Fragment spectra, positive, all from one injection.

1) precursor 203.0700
143.0492:100[C10H7O+ (loss of C2H4O2)] 115.0542:57[C9H7+ (loss of C3H4O3)] 161.0596:24[C10H9O2+ (loss of C2H2O)] 203.0696:19[C12H11O3+ (precursor)]
Annotation?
Composition C12H11O3+; not identified further. It comes off at 10.6 min.

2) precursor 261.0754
261.0756:100[C14H13O5+ (precursor)] 233.0805:38[C13H13O4+ (loss of CO)] 215.0706:29[C13H11O3+ (loss of CH2O2)] 187.0752:21[C12H11O2+ (loss of C2H2O3)] 160.0515:3 86.0964:2 233.1040:2 131.0495:2[C9H7O+ (loss of C5H6O4)] 177.0554:1 252.0919:1 120.0809:1 132.1017:1
What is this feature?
Composition C14H13O5+; not identified further. It comes off at 10.6 min.

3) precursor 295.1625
295.1627:100[C13H24N2NaO4+ (precursor)] 182.0788:45[C7H13NNaO3+ (loss of C6H11NO)] 231.0265:16 154.0838:8[C6H13NNaO2+ (loss of C7H11NO2)] 196.0938:3[C8H15NNaO3+ (loss of C5H9NO)] 92.0780:2 249.0371:2 136.0758:2[C8H10NO+ (loss of C5H14NNaO3)] 70.0707:1 52.9327:1
What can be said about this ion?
Ion C13H24N2NaO4+, likely [M+Na]+ of C13H24N2O4; structure open. Class: Carboxylic acids and derivatives. It comes off at 10.6 min.

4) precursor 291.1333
116.0705:100[C5H10NO2+ (loss of C10H9NO2)] 70.0651:16[C4H8N+] 120.0805:12[C8H10N+ (loss of C7H9NO4)] 263.1392:10[C14H19N2O3+ (loss of CO)] 148.0755:6[C9H10NO+ (loss of C6H9NO3)] 245.0921:6[C13H13N2O3+ (loss of C2H6O)] 86.0964:3 123.9600:2
Identity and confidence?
Ion C15H19N2O4+, likely [M+H]+ of C15H18N2O4; structure open. Class: Carboxylic acids and derivatives. It comes off at 10.6 min.
Ranked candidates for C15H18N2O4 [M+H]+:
- CC(=O)NC(C(=O)N1CCCC1C(=O)O)c1ccccc1 (0.09)
- O=CNC(Cc1ccccc1)C(=O)N1CCCC1C(=O)O (in silico) (0.06)
- O=C(Cc1ccccc1)NCC(=O)N1CCCC1C(=O)O (in silico) (0.03)
- not listed (0.82)

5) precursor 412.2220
120.0807:100[C8H10N+] 219.1490:99[C13H19N2O+ (loss of C10H11NO3)] 72.0808:47[C4H10N+] 247.1437:35[C14H19N2O2+ (loss of C9H11NO2)] 313.1540:24[C18H21N2O3+ (loss of C5H9NO)] 166.0863:10[C9H12NO2+] 92.0785:3 329.1097:3 191.1550:2 70.0651:2 258.1558:2 225.2026:2 92.0834:2
Identity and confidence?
Ion C23H30N3O4+, likely [M+H]+ of C23H29N3O4; structure open. It comes off at 10.6 min.
Ranked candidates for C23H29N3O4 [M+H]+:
- Val-Phe-Phe, CC(C)C(N)C(=O)NC(Cc1ccccc1)C(=O)NC(Cc1ccccc1)C(=O)O (0.30)
- Phe-Val-Phe, CC(C)C(NC(=O)C(N)Cc1ccccc1)C(=O)NC(Cc1ccccc1)C(=O)O (0.04)
- not listed (0.66)

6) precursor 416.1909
205.1224:100[C13H17O2+] 159.1169:36[C12H15+] 86.0964:12 147.0804:8[C10H11O+] 141.0180:7[C6H5O4+] 163.0753:7[C10H11O2+] 240.1587:6[C13H22NO3+ (loss of C6H8O6)] 317.1394:4 185.1651:4 187.1119:4[C13H15O+] 222.1487:3 363.1429:3 72.0808:2 159.0287:2
What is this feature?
Ion C19H30NO9+, likely [M+NH4]+ of C19H26O9; structure open. It comes off at 10.7 min.

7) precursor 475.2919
229.1545:100[C11H21N2O3+] 70.0652:30[C4H8N+] 219.1495:12[C13H19N2O+] 120.0807:8[C8H10N+] 263.1394:6[C14H19N2O3+] 72.0809:5[C4H10N+] 247.1440:4 86.0962:3
Best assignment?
Ion C25H39N4O5+, likely [M+H]+ of C25H38N4O5; structure open. Class: Polypeptides. It comes off at 10.7 min.
Ranked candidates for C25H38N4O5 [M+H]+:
- CCC(C)C(NC(=O)C1CCCN1C(=O)C(Cc1ccccc1)NC(=O)C(N)C(C)C)C(=O)O (in silico) (0.08)
- CC(C)CC(NC(=O)C1CCCN1C(=O)C(Cc1ccccc1)NC(=O)C(N)C(C)C)C(=O)O (in silico) (0.07)
- not listed (0.85)

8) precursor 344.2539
171.1492:100[C9H19N2O+ (loss of C8H15NO3)] 72.0807:57[C4H10N+] 199.1439:45[C10H19N2O2+ (loss of C7H15NO2)] 146.1176:42[C7H16NO2+ (loss of C10H18N2O2)] 86.0964:15[C5H12N+] 245.1849:12[C12H25N2O3+ (loss of C5H9NO)] 185.1658:4 76.0393:3 326.2332:3 92.0808:2 226.1431:2 95.0859:2 270.3064:2 249.0222:2
Which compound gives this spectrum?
Ion C17H34N3O4+, likely [M+H]+ of C17H33N3O4; structure open. Class: Polypeptides. It comes off at 10.7 min.
Ranked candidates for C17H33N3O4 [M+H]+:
- CCC(C)C(NC(=O)C(NC(=O)C(N)C(C)C)C(C)C)C(=O)OC (in silico) (0.10)
- not listed (0.90)

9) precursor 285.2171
172.1332:100[C9H18NO2+ (loss of C6H11NO)] 285.2177:67[C15H29N2O3+ (precursor)] 139.1119:28[C9H15O+ (loss of C6H14N2O2)] 130.0495:20[C5H8NO3+ (loss of C10H21N)] 129.0661:17[C5H9N2O2+ (loss of C10H20O)] 126.1278:13[C8H16N+ (loss of C7H13NO3)] 147.0763:13[C5H11N2O3+ (loss of C10H18)] 84.0445:8[C4H6NO+] 86.0964:6[C5H12N+ (loss of C10H17NO3)] 69.0699:6[C5H9+] 239.2117:5[C14H27N2O+ (loss of CH2O2)] 101.0710:5[C4H9N2O+ (loss of C11H20O2)] 156.1392:4[C9H18NO+ (loss of C6H11NO2)] 238.9424:4
Which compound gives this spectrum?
C15H29N2O3+ fits the precursor and fragments; [M+H]+ of C15H28N2O3. Structure not assigned. It comes off at 10.8 min.

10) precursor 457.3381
86.0964:100[C5H12N+] 231.1702:59[C11H23N2O3+] 227.1753:55[C12H23N2O2+] 199.1805:52[C11H23N2O+] 213.1594:24[C11H21N2O2+] 185.1651:22[C10H21N2O+] 245.1857:20[C12H25N2O3+] 281.0749:9 89.0598:7 72.0809:7[C4H10N+] 340.2602:6[C18H34N3O3+ (loss of C5H11NO2)] 133.0860:3 326.2442:3 133.0602:2
Annotation?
Ion C23H45N4O5+, likely [M+H]+ of C23H44N4O5; structure open. It comes off at 10.9 min.

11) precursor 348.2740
348.2741:100[C18H38NO5+ (precursor)] 330.2636:24[C18H36NO4+ (loss of H2O)] 60.0446:18[C2H6NO+] 312.2538:11[C18H34NO3+ (loss of 2 H2O)] 294.2424:8[C18H32NO2+ (loss of 3 H2O)] 276.2321:6[C18H30NO+ (loss of H8O4)] 94.0653:4[C6H8N+] 264.2307:3 102.0549:2[C4H8NO2+] 220.1876:2 197.2060:2
What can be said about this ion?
Ion C18H38NO5+, likely [M+H]+ of C18H37NO5; structure open. It comes off at 10.9 min.

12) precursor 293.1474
293.1468:100[C13H22N2NaO4+ (precursor)] 120.0807:25[C8H10N+ (loss of C5H12NNaO4)] 169.0584:11[C5H10N2NaO3+ (loss of C8H12O)] 146.1175:11[C7H16NO2+ (loss of C6H6NNaO2)] 276.1206:10[C13H19NNaO4+ (loss of NH3)] 152.0316:5[C5H7NNaO3+ (loss of C8H15NO)] 151.0478:4[C5H8N2NaO2+ (loss of C8H14O2)] 137.0452:4 86.0965:3[C5H12N+] 194.1174:2[C11H16NO2+ (loss of C2H6NNaO2)] 123.0529:1[C4H8N2NaO+ (loss of C9H14O3)] 275.1352:1 155.8828:1 205.9960:1
What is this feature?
Ion C13H22N2NaO4+, likely [M+Na]+ of C13H22N2O4; structure open. Class: Carboxylic acids and derivatives. It comes off at 10.9 min.

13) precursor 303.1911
130.0499:100[C5H8NO3+ (loss of C9H19NO2)] 147.0764:62[C5H11N2O3+ (loss of C9H16O2)] 139.1118:39[C9H15O+ (loss of C5H12N2O4)] 129.0658:30[C5H9N2O2+ (loss of C9H18O3)] 285.1807:28[C14H25N2O4+ (loss of H2O)] 268.1544:22[C14H22NO4+ (loss of H2O + NH3)] 156.1383:20[C9H18NO+ (loss of C5H9NO4)] 101.0710:12[C4H9N2O+] 303.1931:12[C14H27N2O5+ (precursor)] 174.1488:10[C9H20NO2+ (loss of C5H7NO3)] 84.0445:10[C4H6NO+] 69.0700:6[C5H9+] 111.1168:5[C8H15+ (loss of C6H12N2O5)] 83.0604:5[C4H7N2+]
What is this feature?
Ion C14H27N2O5+, likely [M+H]+ of C14H26N2O5; structure open. Class: Carboxylic acids and derivatives. It comes off at 11.0 min.

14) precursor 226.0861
226.0859:100[C14H12NO2+ (precursor)] 132.0444:72[C8H6NO+ (loss of C6H6O)] 105.0334:29[C7H5O+ (loss of C7H7NO)] 120.0444:9[C7H6NO+ (loss of C7H6O)] 95.0492:6[C6H7O+ (loss of C8H5NO)] 198.0909:4[C13H12NO+ (loss of CO)] 180.0206:4 182.0182:3 91.0540:2 208.0157:2
Which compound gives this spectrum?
Ion C14H12NO2+, likely [M+H]+ of C14H11NO2; structure open. It comes off at 11.1 min.

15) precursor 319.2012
206.1175:100[C12H16NO2+ (loss of C6H11NO)] 319.1992:26[C18H27N2O3+ (precursor)] 126.1278:11[C8H16N+ (loss of C10H11NO3)] 158.0600:6[C10H8NO+ (loss of C8H19NO2)] 160.1122:6[C11H14N+ (loss of C7H13NO3)] 86.0966:2
Best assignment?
Ion C18H27N2O3+, likely [M+H]+ of C18H26N2O3; structure open. Class: Carboxylic acids and derivatives. It comes off at 11.2 min.
Ranked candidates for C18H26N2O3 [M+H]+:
- CC(C)CC1NC(C)(C)N(C(Cc2ccccc2)C(=O)O)C1=O (in silico) (0.10)
- not listed (0.90)

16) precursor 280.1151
280.1155:100[C12H19NNaO5+ (precursor)] 170.0423:55[C5H9NNaO4+ (loss of C7H10O)] 152.0317:18[C5H7NNaO3+ (loss of C7H12O2)] 262.1046:4[C12H17NNaO4+ (loss of H2O)] 86.0964:2[C5H12N+ (loss of C7H7NaO5)] 224.0791:2 73.0953:2 53.9308:1
Identity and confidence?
Composition C12H19NNaO5+; not identified further. Class: Carboxylic acids and derivatives. It comes off at 11.2 min.
Ranked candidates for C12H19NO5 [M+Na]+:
- 2-(cyclohexanecarbonylamino)pentanedioic acid, O=C(O)CCC(NC(=O)C1CCCCC1)C(=O)O (0.11)
- 2-(cyclohexanecarbonylamino)-3-methylbutanedioic acid, CC(C(=O)O)C(NC(=O)C1CCCCC1)C(=O)O (0.03)
- not listed (0.86)

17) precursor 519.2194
343.1875:100[C19H28NaO4+ (loss of C6H8O6)] 519.2190:33[C25H36NaO10+ (precursor)] 199.0212:31[C6H8NaO6+] 181.0109:5[C6H6NaO5+] 92.0808:3 86.0964:3
What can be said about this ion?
Ion C25H36NaO10+, likely [M+Na]+ of C25H36O10; structure open. It comes off at 11.3 min.

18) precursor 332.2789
296.2582:100[C18H34NO2+ (loss of 2 H2O)] 278.2476:74[C18H32NO+ (loss of 3 H2O)] 314.2686:32[C18H36NO3+ (loss of H2O)] 284.2585:26[C17H34NO2+ (loss of CH4O2)] 266.2475:11[C17H32NO+ (loss of CH6O3)] 332.2794:8[C18H38NO4+ (precursor)] 260.2370:6[C18H30N+ (loss of H8O4)] 56.0498:3 95.0855:3 70.0653:3 82.0652:3 81.0698:3 250.2531:3 109.1010:2
Identity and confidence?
Ion C18H38NO4+, likely [M+H]+ of C18H37NO4; structure open. It comes off at 11.3 min.
Ranked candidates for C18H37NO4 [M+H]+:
- batzellaside A, CCCCCCCCCCC(O)CC1CC(O)C(O)C(CO)N1 (0.05)
- CCCCCCCCCCCCC(O)C1NC(CO)C(O)C1O (0.05)
- not listed (0.90)

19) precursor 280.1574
110.0270:100[C2H8NO2S+ (loss of C10H18O2)] 92.0164:83[C2H6NOS+ (loss of C10H20O3)] 280.1575:52[C12H26NO4S+ (precursor)] 153.1273:15[C10H17O+ (loss of C2H9NO3S)] 244.1366:5[C12H22NO2S+ (loss of 2 H2O)] 69.0699:3 262.1469:3
Annotation?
Formula only (level 4): C12H25NO4S, [M+H]+. It comes off at 11.3 min.

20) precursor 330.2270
330.2271:100[C17H32NO5+ (precursor)] 127.1117:38[C8H15O+] 109.1012:27[C8H13+] 60.0810:8[C3H10N+] 271.1537:8[C14H23O5+ (loss of C3H9N)] 85.0284:6[C4H5O2+] 67.0543:4[C5H7+] 145.0498:3[C6H9O4+ (loss of C11H23NO)] 144.1018:2[C7H14NO2+ (loss of C10H18O3)] 312.2026:1 133.1011:1 187.1326:1 169.1216:1
What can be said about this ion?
Ion C17H32NO5+, likely [M+H]+ of C17H31NO5; structure open. It comes off at 11.4 min.

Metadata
Organism: Homo sapiens
Material: vaginal fluid
Method: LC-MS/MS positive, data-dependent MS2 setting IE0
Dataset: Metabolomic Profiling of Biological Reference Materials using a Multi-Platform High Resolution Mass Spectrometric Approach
